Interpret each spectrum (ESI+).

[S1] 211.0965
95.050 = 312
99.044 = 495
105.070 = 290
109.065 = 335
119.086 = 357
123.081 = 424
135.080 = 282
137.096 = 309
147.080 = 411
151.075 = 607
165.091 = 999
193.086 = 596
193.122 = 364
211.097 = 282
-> Ion formula C11H15O4+; adduct and structure open. (p = 1.00). Retention time: 3.8 min.
Assigned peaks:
- 211.097 C11H15O4+ (precursor)
- 193.086 C11H13O3+ (H2O lost)
- 165.091 C10H13O2+ (CH2O2 lost)
- 151.075 C9H11O2+ (C2H4O2 lost)
- 147.080 C10H11O+ (CH2O2 + H2O lost)
- 119.086 C9H11+ (C2H4O4 lost)
- 109.065 C7H9O+
- 105.070 C8H9+
- 99.044 C5H7O2+
- 95.050 C6H7O+

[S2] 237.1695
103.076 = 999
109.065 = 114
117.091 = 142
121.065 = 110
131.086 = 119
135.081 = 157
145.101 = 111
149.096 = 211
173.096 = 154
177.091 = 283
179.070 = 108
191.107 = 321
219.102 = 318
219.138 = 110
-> Likely formula C11H24O5 ([M+H]+, ion C11H25O5+). (p = 0.94). Retention time: 3.8 min.
Assigned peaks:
- 121.065 C8H9O+
- 117.091 C6H13O2+
- 109.065 C7H9O+
- 103.076 C5H11O2+

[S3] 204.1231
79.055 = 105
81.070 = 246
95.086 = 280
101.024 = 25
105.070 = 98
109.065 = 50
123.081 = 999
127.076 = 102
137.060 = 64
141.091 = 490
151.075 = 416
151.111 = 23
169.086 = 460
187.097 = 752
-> Likely formula C9H14O4 ([M+NH4]+, ion C9H18NO4+). (p = 0.96). Retention time: 3.9 min.
Assigned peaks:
- 187.097 C9H15O4+ (NH3 lost)
- 169.086 C9H13O3+ (H2O + NH3 lost)
- 151.075 C9H11O2+ (2 H2O + NH3 lost)
- 141.091 C8H13O2+ (CH5NO2 lost)
- 137.060 C8H9O2+ (CH9NO2 lost)
- 127.076 C7H11O2+ (C2H7NO2 lost)
- 109.065 C7H9O+ (C2H9NO3 lost)
- 105.070 C8H9+ (CH9NO4 lost)
- 95.086 C7H11+
- 81.070 C6H9+
- 79.055 C6H7+

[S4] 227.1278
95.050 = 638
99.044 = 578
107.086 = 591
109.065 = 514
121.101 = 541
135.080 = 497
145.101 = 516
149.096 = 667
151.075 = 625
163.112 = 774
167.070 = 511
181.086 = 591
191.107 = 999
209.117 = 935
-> Likely formula C12H18O4 ([M+H]+, ion C12H19O4+). (p = 0.93). Retention time: 3.9 min.
Assigned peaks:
- 209.117 C12H17O3+ (H2O lost)
- 191.107 C12H15O2+ (2 H2O lost)
- 181.086 C10H13O3+ (C2H6O lost)
- 167.070 C9H11O3+ (C3H8O lost)
- 163.112 C11H15O+ (CH2O2 + H2O lost)
- 151.075 C9H11O2+ (C3H8O2 lost)
- 145.101 C11H13+ (CH6O4 lost)
- 109.065 C7H9O+
- 107.086 C8H11+
- 99.044 C5H7O2+
- 95.050 C6H7O+

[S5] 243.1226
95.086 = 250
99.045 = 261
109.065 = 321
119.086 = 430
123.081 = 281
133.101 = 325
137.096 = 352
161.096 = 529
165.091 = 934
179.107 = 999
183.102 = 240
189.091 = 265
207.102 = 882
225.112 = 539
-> Likely formula C12H18O5 ([M+H]+, ion C12H19O5+). (p = 0.89). Retention time: 4.0 min.
Assigned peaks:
- 225.112 C12H17O4+ (H2O lost)
- 207.102 C12H15O3+ (2 H2O lost)
- 189.091 C12H13O2+ (3 H2O lost)
- 183.102 C10H15O3+ (C2H4O2 lost)
- 179.107 C11H15O2+ (CH2O2 + H2O lost)
- 165.091 C10H13O2+ (C2H6O3 lost)
- 161.096 C11H13O+ (CH6O4 lost)
- 119.086 C9H11+
- 109.065 C7H9O+
- 99.045 C5H7O2+
- 95.086 C7H11+

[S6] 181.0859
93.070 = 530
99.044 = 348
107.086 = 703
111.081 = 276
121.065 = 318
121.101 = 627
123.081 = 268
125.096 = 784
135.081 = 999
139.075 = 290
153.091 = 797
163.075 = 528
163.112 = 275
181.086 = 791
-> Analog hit: 2-(hydroxymethyl)benzoic acid | O=C(O)c1ccccc1CO | [M+H]+ | delta +28.0313 | +C2H4. So [M+H]+ of C10H12O3. The scaffold is a hypothesis. Retention time: 4.0 min.
Assigned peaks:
- 181.086 C10H13O3+ (precursor)
- 163.075 C10H11O2+ (H2O lost)
- 153.091 C9H13O2+ (CO lost)
- 139.075 C8H11O2+ (C2H2O lost)
- 125.096 C8H13O+ (C2O2 lost)
- 121.065 C8H9O+ (C2H4O2 lost)
- 111.081 C7H11O+ (C3H2O2 lost)
- 107.086 C8H11+ (C2H2O3 lost)
- 99.044 C5H7O2+ (C5H6O lost)
- 93.070 C7H9+ (C3H4O3 lost)

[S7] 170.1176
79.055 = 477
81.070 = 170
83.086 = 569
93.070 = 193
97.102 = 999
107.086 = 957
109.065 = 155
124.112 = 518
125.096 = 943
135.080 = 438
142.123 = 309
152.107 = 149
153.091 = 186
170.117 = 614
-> Ion formula C9H16NO2+; adduct and structure open. (p = 1.00). Retention time: 4.0 min.
Assigned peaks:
- 170.117 C9H16NO2+ (precursor)
- 153.091 C9H13O2+ (NH3 lost)
- 152.107 C9H14NO+ (H2O lost)
- 142.123 C8H16NO+ (CO lost)
- 125.096 C8H13O+ (CH3NO lost)
- 124.112 C8H14N+ (CH2O2 lost)
- 109.065 C7H9O+ (C2H7NO lost)
- 107.086 C8H11+ (CH5NO2 lost)
- 97.102 C7H13+ (C2H3NO2 lost)
- 93.070 C7H9+ (C2H7NO2 lost)
- 83.086 C6H11+ (C3H5NO2 lost)
- 81.070 C6H9+ (C3H7NO2 lost)
- 79.055 C6H7+ (C3H9NO2 lost)
Possible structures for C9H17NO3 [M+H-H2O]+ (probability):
- 9-amino-9-oxononanoic acid, NC(=O)CCCCCCCC(=O)O 0.10
- none of these 0.90

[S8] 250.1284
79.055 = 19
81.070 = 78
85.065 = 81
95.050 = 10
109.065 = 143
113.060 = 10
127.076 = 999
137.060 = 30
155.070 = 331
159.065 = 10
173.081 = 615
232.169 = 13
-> Likely formula C10H16O6 ([M+NH4]+, ion C10H20NO6+). (p = 0.98). Retention time: 4.1 min.
Assigned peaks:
- 173.081 C8H13O4+ (C2H7NO2 lost)
- 155.070 C8H11O3+ (C2H9NO3 lost)
- 127.076 C7H11O2+
- 109.065 C7H9O+
- 85.065 C5H9O+
- 81.070 C6H9+
Possible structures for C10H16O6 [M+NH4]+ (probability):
- 4-acetyloxyoctanedioic acid, CC(=O)OC(CCCC(=O)O)CCC(=O)O 0.10
- none of these 0.90

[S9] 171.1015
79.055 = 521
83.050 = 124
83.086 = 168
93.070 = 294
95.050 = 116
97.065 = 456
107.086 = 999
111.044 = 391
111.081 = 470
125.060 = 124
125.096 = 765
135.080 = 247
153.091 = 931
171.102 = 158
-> Likely formula C9H14O3 ([M+H]+, ion C9H15O3+). (p = 0.88). Retention time: 4.1 min.
Assigned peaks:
- 171.102 C9H15O3+ (precursor)
- 153.091 C9H13O2+ (H2O lost)
- 125.096 C8H13O+ (CH2O2 lost)
- 125.060 C7H9O2+ (C2H6O lost)
- 111.081 C7H11O+ (C2H4O2 lost)
- 111.044 C6H7O2+ (C3H8O lost)
- 107.086 C8H11+ (CH2O2 + H2O lost)
- 97.065 C6H9O+ (C3H6O2 lost)
- 95.050 C6H7O+ (C3H8O2 lost)
- 93.070 C7H9+ (C2H6O3 lost)
- 83.086 C6H11+ (C3H4O3 lost)
- 83.050 C5H7O+ (C4H8O2 lost)
- 79.055 C6H7+ (C3H8O3 lost)

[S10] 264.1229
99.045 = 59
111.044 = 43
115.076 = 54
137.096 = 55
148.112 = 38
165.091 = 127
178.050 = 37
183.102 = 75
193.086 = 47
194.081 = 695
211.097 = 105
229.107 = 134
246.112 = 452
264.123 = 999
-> Ion formula C14H18NO4+; adduct and structure open. (p = 0.98). Retention time: 4.1 min.
Assigned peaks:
- 264.123 C14H18NO4+ (precursor)
- 246.112 C14H16NO3+ (H2O lost)
- 211.097 C11H15O4+ (C3H3N lost)
- 194.081 C10H12NO3+ (C4H6O lost)
- 193.086 C11H13O3+ (C3H5NO lost)
- 183.102 C10H15O3+ (C4H3NO lost)
- 178.050 C9H8NO3+ (C5H10O lost)
- 165.091 C10H13O2+ (C4H5NO2 lost)
- 148.112 C10H14N+
- 115.076 C6H11O2+
- 111.044 C6H7O2+
- 99.045 C5H7O2+
Possible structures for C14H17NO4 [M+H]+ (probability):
- N-(7-acetyl-2,3-dihydro-1,4-benzodioxin-6-yl)butanamide, CCCC(=O)Nc1cc2c(cc1C(C)=O)OCCO2 0.17
- CC=CC(O)C1OC(=O)CC1Nc1ccc(O)cc1 (in silico) 0.05
- none of these 0.78

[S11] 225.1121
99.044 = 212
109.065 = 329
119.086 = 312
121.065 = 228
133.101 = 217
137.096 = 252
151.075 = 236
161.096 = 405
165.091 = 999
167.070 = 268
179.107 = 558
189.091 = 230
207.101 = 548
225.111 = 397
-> Ion formula C12H17O4+; adduct and structure open. (p = 1.00). Retention time: 4.1 min.
Assigned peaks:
- 225.111 C12H17O4+ (precursor)
- 207.101 C12H15O3+ (H2O lost)
- 189.091 C12H13O2+ (2 H2O lost)
- 179.107 C11H15O2+ (CH2O2 lost)
- 167.070 C9H11O3+ (C3H6O lost)
- 165.091 C10H13O2+ (C2H4O2 lost)
- 161.096 C11H13O+ (CH2O2 + H2O lost)
- 151.075 C9H11O2+ (C3H6O2 lost)
- 121.065 C8H9O+
- 119.086 C9H11+
- 109.065 C7H9O+
- 99.044 C5H7O2+

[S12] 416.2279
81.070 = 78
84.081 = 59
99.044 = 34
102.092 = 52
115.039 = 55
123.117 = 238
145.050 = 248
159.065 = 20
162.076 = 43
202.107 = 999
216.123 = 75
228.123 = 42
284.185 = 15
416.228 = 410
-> Ion formula C20H34NO8+; adduct and structure open. (p = 0.95). Retention time: 4.2 min.
Assigned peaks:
- 416.228 C20H34NO8+ (precursor)
- 228.123 C11H18NO4+
- 216.123 C10H18NO4+
- 202.107 C9H16NO4+
- 162.076 C6H12NO4+
- 145.050 C6H9O4+
- 123.117 C9H15+
- 115.039 C5H7O3+
- 102.092 C5H12NO+
- 84.081 C5H10N+
- 81.070 C6H9+

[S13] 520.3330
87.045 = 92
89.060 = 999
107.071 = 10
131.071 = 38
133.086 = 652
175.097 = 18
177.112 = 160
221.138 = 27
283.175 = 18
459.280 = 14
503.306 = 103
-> Putatively undecaethylene glycol (C22H46O12, [M+NH4]+): C(COCCOCCOCCOCCOCCOCCOCCO)OCCOCCOCCO Stereochemistry is not determined. (Organic oxygen compounds > Organooxygen compounds). Retention time: 4.2 min.
Assigned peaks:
- 503.306 C22H47O12+ (NH3 lost)
- 221.138 C10H21O5+ (piece *CCOCCOCCOCCOCCO)
- 177.112 C8H17O4+ (piece *CCOCCOCCOCCO)
- 175.097 C8H15O4+
- 131.071 C6H11O3+
- 89.060 C4H9O2+ (piece *CCOCCO)
- 87.045 C4H7O2+

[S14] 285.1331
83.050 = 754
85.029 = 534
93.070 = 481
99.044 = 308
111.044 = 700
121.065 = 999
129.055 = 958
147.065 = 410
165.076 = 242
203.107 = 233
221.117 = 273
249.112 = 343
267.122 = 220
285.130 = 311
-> Likely formula C14H20O6 ([M+H]+, ion C14H21O6+). (p = 0.96). Retention time: 4.2 min.
Assigned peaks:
- 249.112 C14H17O4+ (2 H2O lost)
- 221.117 C13H17O3+ (CH2O2 + H2O lost)
- 203.107 C13H15O2+ (CH6O4 lost)
- 165.076 C6H13O5+
- 147.065 C6H11O4+
- 129.055 C6H9O3+
- 121.065 C8H9O+
- 111.044 C6H7O2+
- 99.044 C5H7O2+
- 93.070 C7H9+
- 85.029 C4H5O2+
- 83.050 C5H7O+

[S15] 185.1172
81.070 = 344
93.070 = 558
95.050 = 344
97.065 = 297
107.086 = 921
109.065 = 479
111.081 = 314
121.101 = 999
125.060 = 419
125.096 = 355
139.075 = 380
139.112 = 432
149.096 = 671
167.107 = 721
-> Likely formula C10H16O3 ([M+H]+, ion C10H17O3+). (p = 0.82). Retention time: 4.3 min.
Assigned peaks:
- 167.107 C10H15O2+ (H2O lost)
- 139.112 C9H15O+ (CH2O2 lost)
- 139.075 C8H11O2+ (C2H6O lost)
- 125.096 C8H13O+ (C2H4O2 lost)
- 125.060 C7H9O2+ (C3H8O lost)
- 111.081 C7H11O+ (C3H6O2 lost)
- 109.065 C7H9O+ (C3H8O2 lost)
- 107.086 C8H11+ (C2H6O3 lost)
- 97.065 C6H9O+ (C4H8O2 lost)
- 95.050 C6H7O+ (C4H10O2 lost)
- 93.070 C7H9+ (C3H8O3 lost)
- 81.070 C6H9+

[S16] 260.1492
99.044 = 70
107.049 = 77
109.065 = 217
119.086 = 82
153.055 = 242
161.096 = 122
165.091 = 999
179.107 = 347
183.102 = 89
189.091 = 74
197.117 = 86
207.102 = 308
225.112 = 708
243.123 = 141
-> Ion formula C12H22NO5+; adduct and structure open. (p = 1.00). Retention time: 4.3 min.
Assigned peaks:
- 243.123 C12H19O5+ (NH3 lost)
- 225.112 C12H17O4+ (H2O + NH3 lost)
- 207.102 C12H15O3+ (2 H2O + NH3 lost)
- 197.117 C11H17O3+ (CH5NO2 lost)
- 189.091 C12H13O2+ (H9NO3 lost)
- 183.102 C10H15O3+ (C2H7NO2 lost)
- 179.107 C11H15O2+ (CH7NO3 lost)
- 165.091 C10H13O2+ (C2H9NO3 lost)
- 161.096 C11H13O+ (CH9NO4 lost)
- 119.086 C9H11+
- 109.065 C7H9O+
- 107.049 C7H7O+
- 99.044 C5H7O2+

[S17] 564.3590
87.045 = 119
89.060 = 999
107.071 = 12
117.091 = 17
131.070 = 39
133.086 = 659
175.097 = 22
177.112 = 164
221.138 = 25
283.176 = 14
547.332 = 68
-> Neutral formula C24H50O13 ([M+NH4]+); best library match dodecaethylene glycol, SMILES OCCOCCOCCOCCOCCOCCOCCOCCOCCOCCOCCOCCO. Compound class: Organic oxygen compounds > Organooxygen compounds. Retention time: 4.4 min.
Assigned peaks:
- 547.332 C24H51O13+ (NH3 lost)
- 221.138 C10H21O5+ (piece *CCOCCOCCOCCOCCO)
- 177.112 C8H17O4+ (piece *CCOCCOCCOCCO)
- 175.097 C8H15O4+
- 131.070 C6H11O3+
- 117.091 C6H13O2+
- 89.060 C4H9O2+ (piece *CCOCCO)
- 87.045 C4H7O2+

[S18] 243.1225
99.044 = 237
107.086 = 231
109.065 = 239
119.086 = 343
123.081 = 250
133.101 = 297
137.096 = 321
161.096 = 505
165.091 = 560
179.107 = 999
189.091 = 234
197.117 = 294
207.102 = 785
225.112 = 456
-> Likely formula C12H18O5 ([M+H]+, ion C12H19O5+). (p = 0.89). Retention time: 4.4 min.
Assigned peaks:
- 225.112 C12H17O4+ (H2O lost)
- 207.102 C12H15O3+ (2 H2O lost)
- 197.117 C11H17O3+ (CH2O2 lost)
- 189.091 C12H13O2+ (3 H2O lost)
- 179.107 C11H15O2+ (CH2O2 + H2O lost)
- 165.091 C10H13O2+ (C2H6O3 lost)
- 161.096 C11H13O+ (CH6O4 lost)
- 119.086 C9H11+
- 109.065 C7H9O+
- 107.086 C8H11+
- 99.044 C5H7O2+

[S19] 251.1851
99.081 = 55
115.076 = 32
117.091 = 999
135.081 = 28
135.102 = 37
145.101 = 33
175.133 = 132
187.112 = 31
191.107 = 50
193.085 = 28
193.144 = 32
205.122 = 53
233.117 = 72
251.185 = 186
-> Likely formula C12H26O5 ([M+H]+, ion C12H27O5+). Likely class: Organooxygen compounds. (p = 0.99). Retention time: 4.4 min.
Assigned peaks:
- 251.185 C12H27O5+ (precursor)
- 175.133 C9H19O3+ (C3H8O2 lost)
- 117.091 C6H13O2+
- 99.081 C6H11O+
Possible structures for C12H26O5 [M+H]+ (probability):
- Tetrapropylene glycol, CC(O)COC(C)COC(C)COC(C)CO 0.16
- 3-[3-[3-(3-hydroxypropoxy)propoxy]propoxy]propan-1-ol, OCCCOCCCOCCCOCCCO 0.07
- CC(O)COC(C)COCC(C)OCC(C)O 0.06
- CC(O)COCC(C)OC(C)COCC(C)O 0.04
- none of these 0.67

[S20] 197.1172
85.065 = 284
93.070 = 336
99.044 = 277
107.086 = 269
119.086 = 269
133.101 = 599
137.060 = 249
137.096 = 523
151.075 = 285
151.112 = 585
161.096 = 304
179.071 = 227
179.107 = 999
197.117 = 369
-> Ion formula C11H17O3+; adduct and structure open. (p = 1.00). Retention time: 4.4 min.
Assigned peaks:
- 197.117 C11H17O3+ (precursor)
- 179.107 C11H15O2+ (H2O lost)
- 161.096 C11H13O+ (2 H2O lost)
- 151.112 C10H15O+ (CH2O2 lost)
- 151.075 C9H11O2+ (C2H6O lost)
- 137.060 C8H9O2+ (C3H8O lost)
- 119.086 C9H11+ (C2H6O3 lost)
- 107.086 C8H11+ (C3H6O3 lost)
- 99.044 C5H7O2+ (C6H10O lost)
- 93.070 C7H9+
- 85.065 C5H9O+

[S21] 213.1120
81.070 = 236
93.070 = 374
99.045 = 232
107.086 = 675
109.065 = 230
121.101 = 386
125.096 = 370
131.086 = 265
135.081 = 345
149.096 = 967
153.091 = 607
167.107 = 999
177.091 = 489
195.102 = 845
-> Ion formula C11H17O4+; adduct and structure open. (p = 1.00). Retention time: 4.5 min.
Assigned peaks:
- 195.102 C11H15O3+ (H2O lost)
- 177.091 C11H13O2+ (2 H2O lost)
- 167.107 C10H15O2+ (CH2O2 lost)
- 153.091 C9H13O2+ (C2H4O2 lost)
- 131.086 C10H11+ (CH6O4 lost)
- 125.096 C8H13O+ (C3H4O3 lost)
- 109.065 C7H9O+
- 107.086 C8H11+
- 99.045 C5H7O2+
- 93.070 C7H9+
- 81.070 C6H9+

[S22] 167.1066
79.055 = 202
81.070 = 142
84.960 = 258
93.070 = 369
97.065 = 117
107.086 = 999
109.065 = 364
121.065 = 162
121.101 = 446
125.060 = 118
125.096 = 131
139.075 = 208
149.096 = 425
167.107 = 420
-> Ion formula C10H15O2+; adduct and structure open. (p = 1.00) Possibly an in-source product of S21. Retention time: 4.5 min.
Assigned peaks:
- 167.107 C10H15O2+ (precursor)
- 139.075 C8H11O2+ (C2H4 lost)
- 125.096 C8H13O+ (C2H2O lost)
- 125.060 C7H9O2+ (C3H6 lost)
- 121.065 C8H9O+ (C2H6O lost)
- 109.065 C7H9O+ (C3H6O lost)
- 107.086 C8H11+ (C2H4O2 lost)
- 97.065 C6H9O+ (C4H6O lost)
- 93.070 C7H9+ (C3H6O2 lost)
- 81.070 C6H9+ (C4H6O2 lost)
- 79.055 C6H7+ (C4H8O2 lost)

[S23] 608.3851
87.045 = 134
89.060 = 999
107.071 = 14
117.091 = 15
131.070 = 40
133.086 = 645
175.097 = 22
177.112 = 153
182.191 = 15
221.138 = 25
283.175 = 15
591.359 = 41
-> Level 3: C26H54O14 | [M+NH4]+ | HO-PEG13-OH or isomer | OCCOCCOCCOCCOCCOCCOCCOCCOCCOCCOCCOCCOCCO. Retention time: 4.6 min.
Assigned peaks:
- 221.138 C10H21O5+
- 177.112 C8H17O4+
- 117.091 C6H13O2+
- 89.060 C4H9O2+
- 87.045 C4H7O2+

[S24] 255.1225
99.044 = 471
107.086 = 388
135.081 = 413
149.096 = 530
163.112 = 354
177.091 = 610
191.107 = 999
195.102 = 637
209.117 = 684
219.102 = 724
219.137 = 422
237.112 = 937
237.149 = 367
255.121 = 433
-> Ion formula C13H19O5+; adduct and structure open. (p = 1.00). Retention time: 4.6 min.
Assigned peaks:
- 255.121 C13H19O5+ (precursor)
- 237.112 C13H17O4+ (H2O lost)
- 219.102 C13H15O3+ (2 H2O lost)
- 209.117 C12H17O3+ (CH2O2 lost)
- 195.102 C11H15O3+ (C2H4O2 lost)
- 191.107 C12H15O2+ (CH2O2 + H2O lost)
- 177.091 C11H13O2+ (C2H6O3 lost)
- 163.112 C11H15O+ (C2H4O4 lost)
- 107.086 C8H11+
- 99.044 C5H7O2+

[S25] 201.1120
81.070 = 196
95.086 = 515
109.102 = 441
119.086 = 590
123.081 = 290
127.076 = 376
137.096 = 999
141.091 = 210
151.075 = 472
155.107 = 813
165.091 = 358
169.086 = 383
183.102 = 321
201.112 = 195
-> Likely formula C10H16O4 ([M+H]+, ion C10H17O4+). (p = 0.78). Retention time: 4.6 min.
Assigned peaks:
- 201.112 C10H17O4+ (precursor)
- 183.102 C10H15O3+ (H2O lost)
- 169.086 C9H13O3+ (CH4O lost)
- 165.091 C10H13O2+ (2 H2O lost)
- 155.107 C9H15O2+ (CH2O2 lost)
- 151.075 C9H11O2+ (CH6O2 lost)
- 141.091 C8H13O2+ (C2H4O2 lost)
- 127.076 C7H11O2+ (C3H6O2 lost)
- 119.086 C9H11+ (CH6O4 lost)
- 109.102 C8H13+ (C2H4O4 lost)
- 95.086 C7H11+
- 81.070 C6H9+

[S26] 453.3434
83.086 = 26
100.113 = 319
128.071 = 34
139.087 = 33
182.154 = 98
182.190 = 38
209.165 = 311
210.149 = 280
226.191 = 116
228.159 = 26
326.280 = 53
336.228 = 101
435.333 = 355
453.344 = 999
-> Ion formula C24H45N4O4+; adduct and structure open. Likely class: Lactams. (p = 1.00). Retention time: 4.7 min.
Assigned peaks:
- 453.344 C24H45N4O4+ (precursor)
- 435.333 C24H43N4O3+ (H2O lost)
- 336.228 C18H30N3O3+
- 326.280 C18H36N3O2+
- 228.159 C12H22NO3+
- 226.191 C12H24N3O+
- 210.149 C12H20NO2+
- 209.165 C12H21N2O+
- 182.190 C12H24N+
- 182.154 C11H20NO+
- 139.087 C7H11N2O+
- 128.071 C6H10NO2+
- 100.113 C6H14N+
- 83.086 C6H11+

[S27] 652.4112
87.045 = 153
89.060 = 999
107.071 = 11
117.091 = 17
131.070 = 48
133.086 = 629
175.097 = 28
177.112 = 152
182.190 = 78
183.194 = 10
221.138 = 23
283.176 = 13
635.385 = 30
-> Level 3: C28H58O15 | [M+NH4]+ | HO-PEG14-OH or isomer | OCCOCCOCCOCCOCCOCCOCCOCCOCCOCCOCCOCCOCCOCCO. Retention time: 4.7 min.
Assigned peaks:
- 635.385 C28H59O15+ (NH3 lost)
- 221.138 C10H21O5+
- 177.112 C8H17O4+
- 175.097 C8H15O4+
- 131.070 C6H11O3+
- 117.091 C6H13O2+
- 89.060 C4H9O2+
- 87.045 C4H7O2+

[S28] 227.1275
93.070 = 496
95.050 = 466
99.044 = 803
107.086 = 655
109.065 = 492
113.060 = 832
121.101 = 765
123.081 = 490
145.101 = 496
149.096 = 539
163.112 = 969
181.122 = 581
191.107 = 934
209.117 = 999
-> Likely formula C12H18O4 ([M+H]+, ion C12H19O4+). (p = 0.93). Retention time: 4.7 min.
Assigned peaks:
- 209.117 C12H17O3+ (H2O lost)
- 191.107 C12H15O2+ (2 H2O lost)
- 181.122 C11H17O2+ (CH2O2 lost)
- 163.112 C11H15O+ (CH2O2 + H2O lost)
- 145.101 C11H13+ (CH6O4 lost)
- 113.060 C6H9O2+
- 109.065 C7H9O+
- 107.086 C8H11+
- 99.044 C5H7O2+
- 95.050 C6H7O+
- 93.070 C7H9+

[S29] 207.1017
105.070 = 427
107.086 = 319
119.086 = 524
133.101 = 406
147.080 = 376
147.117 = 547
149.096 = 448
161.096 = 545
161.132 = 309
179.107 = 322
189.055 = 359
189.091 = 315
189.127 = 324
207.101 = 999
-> Ion formula C12H15O3+; adduct and structure open. (p = 1.00). Retention time: 4.8 min.
Assigned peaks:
- 207.101 C12H15O3+ (precursor)
- 189.091 C12H13O2+ (H2O lost)
- 179.107 C11H15O2+ (CO lost)
- 161.096 C11H13O+ (CH2O2 lost)
- 147.080 C10H11O+ (C2H4O2 lost)
- 119.086 C9H11+ (C3H4O3 lost)
- 107.086 C8H11+
- 105.070 C8H9+

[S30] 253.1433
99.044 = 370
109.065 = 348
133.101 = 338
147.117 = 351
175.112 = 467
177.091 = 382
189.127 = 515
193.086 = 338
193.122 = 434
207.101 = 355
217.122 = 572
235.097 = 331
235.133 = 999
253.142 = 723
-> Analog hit: artemisinin | CC1CCC2C(C)C(=O)OC3OC4(C)CCC1C32OO4 | [M+H-H2O]+ | delta -12.0000 | -C. That gives C14H21O4+. The scaffold is a hypothesis. Retention time: 4.8 min.
Assigned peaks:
- 253.142 C14H21O4+ (precursor)
- 235.133 C14H19O3+ (H2O lost)
- 217.122 C14H17O2+ (2 H2O lost)
- 207.101 C12H15O3+ (C2H6O lost)
- 193.122 C12H17O2+ (C2H4O2 lost)
- 189.127 C13H17O+ (CH2O2 + H2O lost)
- 177.091 C11H13O2+ (C3H8O2 lost)
- 175.112 C12H15O+ (C2H6O3 lost)
- 109.065 C7H9O+

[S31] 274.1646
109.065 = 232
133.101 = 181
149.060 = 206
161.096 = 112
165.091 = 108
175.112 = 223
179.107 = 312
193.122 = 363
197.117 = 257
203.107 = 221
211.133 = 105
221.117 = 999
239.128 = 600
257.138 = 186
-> Likely formula C13H20O5 ([M+NH4]+, ion C13H24NO5+). (p = 0.97). Retention time: 4.8 min.
Assigned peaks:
- 257.138 C13H21O5+ (NH3 lost)
- 239.128 C13H19O4+ (H2O + NH3 lost)
- 221.117 C13H17O3+ (2 H2O + NH3 lost)
- 211.133 C12H19O3+ (CH5NO2 lost)
- 203.107 C13H15O2+ (H9NO3 lost)
- 197.117 C11H17O3+ (C2H7NO2 lost)
- 193.122 C12H17O2+ (CH7NO3 lost)
- 179.107 C11H15O2+ (C2H9NO3 lost)
- 175.112 C12H15O+ (CH9NO4 lost)
- 165.091 C10H13O2+
- 161.096 C11H13O+
- 149.060 C9H9O2+
- 109.065 C7H9O+

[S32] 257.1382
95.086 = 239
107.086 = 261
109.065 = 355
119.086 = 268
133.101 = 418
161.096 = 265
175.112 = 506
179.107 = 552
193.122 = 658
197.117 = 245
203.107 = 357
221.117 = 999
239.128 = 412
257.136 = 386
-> Ion formula C13H21O5+; adduct and structure open. Another ion of the same compound would help confirm this. (p = 0.97) Possibly an in-source product of S31. Retention time: 4.8 min.
Assigned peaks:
- 257.136 C13H21O5+ (precursor)
- 239.128 C13H19O4+ (H2O lost)
- 221.117 C13H17O3+ (2 H2O lost)
- 203.107 C13H15O2+ (3 H2O lost)
- 197.117 C11H17O3+ (C2H4O2 lost)
- 193.122 C12H17O2+ (CH2O2 + H2O lost)
- 179.107 C11H15O2+ (C2H6O3 lost)
- 175.112 C12H15O+ (CH6O4 lost)
- 161.096 C11H13O+ (C2H8O4 lost)
- 119.086 C9H11+
- 109.065 C7H9O+
- 107.086 C8H11+
- 95.086 C7H11+

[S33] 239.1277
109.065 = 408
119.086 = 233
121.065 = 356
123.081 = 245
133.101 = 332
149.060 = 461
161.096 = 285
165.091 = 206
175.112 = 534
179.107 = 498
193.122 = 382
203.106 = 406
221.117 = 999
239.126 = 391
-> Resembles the [M+H-H2O]+ spectrum of artemisinin (CC1CCC2C(C)C(=O)OC3OC4(C)CCC1C32OO4, m/z 265.1434); the precursor differs by -C2H2. That gives C13H19O4+. Treat the relationship as a lead only. Co-elutes with S31, which gives this ion as a fragment: possibly formed in the source. Retention time: 4.8 min.
Assigned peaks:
- 239.126 C13H19O4+ (precursor)
- 221.117 C13H17O3+ (H2O lost)
- 203.106 C13H15O2+ (2 H2O lost)
- 193.122 C12H17O2+ (CH2O2 lost)
- 179.107 C11H15O2+ (C2H4O2 lost)
- 175.112 C12H15O+ (CH2O2 + H2O lost)
- 165.091 C10H13O2+ (C3H6O2 lost)
- 161.096 C11H13O+ (C2H6O3 lost)
- 121.065 C8H9O+
- 119.086 C9H11+
- 109.065 C7H9O+

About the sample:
Species named by the depositors: Lingulodinium
Acquired on: Q Exactive
Material: sea spray aerosol (PPL extracted)
Method: positive mode
Setting: coastal pier, red tide bloom
Data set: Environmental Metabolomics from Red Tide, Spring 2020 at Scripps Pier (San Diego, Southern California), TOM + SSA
